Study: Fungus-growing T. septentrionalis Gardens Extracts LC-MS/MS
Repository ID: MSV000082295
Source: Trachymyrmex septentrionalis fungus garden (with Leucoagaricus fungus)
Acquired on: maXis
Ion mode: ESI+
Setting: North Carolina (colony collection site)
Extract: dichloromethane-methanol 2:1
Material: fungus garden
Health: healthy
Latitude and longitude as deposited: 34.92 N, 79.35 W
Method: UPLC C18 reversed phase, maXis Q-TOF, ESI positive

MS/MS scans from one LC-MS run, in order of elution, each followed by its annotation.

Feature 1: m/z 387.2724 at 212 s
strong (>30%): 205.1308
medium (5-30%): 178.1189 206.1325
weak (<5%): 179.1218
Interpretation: Ion formula C20H36N4NaO2+; adduct and structure open. Estimated probability 0.98.
Fragment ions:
  205.1308 C10H18N2NaO+

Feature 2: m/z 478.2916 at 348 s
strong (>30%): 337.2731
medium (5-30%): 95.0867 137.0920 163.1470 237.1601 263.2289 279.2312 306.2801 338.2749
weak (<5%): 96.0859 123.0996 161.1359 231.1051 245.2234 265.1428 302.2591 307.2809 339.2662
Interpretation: lysophosphatidylethanolamine; LPE 18:2; C23H44NO7P; [M+H]+.
Fragment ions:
  339.2662 C17H40O4P+
  337.2731 C21H37O3+
  306.2801 C20H36NO+
  279.2312 C18H31O2+
  237.1601 C11H26O3P+
  163.1470 C12H19+
  95.0867 C7H11+

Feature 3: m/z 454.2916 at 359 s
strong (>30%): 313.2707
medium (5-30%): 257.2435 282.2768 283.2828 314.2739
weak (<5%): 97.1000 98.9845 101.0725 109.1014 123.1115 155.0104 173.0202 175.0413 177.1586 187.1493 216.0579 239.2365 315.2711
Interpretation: Level 3: LPE 16:0 | C21H44NO7P | [M+H]+.
Fragment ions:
  155.0104 C3H8O5P+

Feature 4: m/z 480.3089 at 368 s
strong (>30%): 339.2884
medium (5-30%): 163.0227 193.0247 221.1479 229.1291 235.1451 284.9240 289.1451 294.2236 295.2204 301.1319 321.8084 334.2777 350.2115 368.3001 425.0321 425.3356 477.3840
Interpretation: lysophosphatidylethanolamine; LPE 18:1; C23H46NO7P; [M+H]+.
Fragment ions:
  350.2115 C16H33NO5P+
  339.2884 C21H39O3+
  235.1451 C11H24O3P+
  193.0247 C6H10O5P+
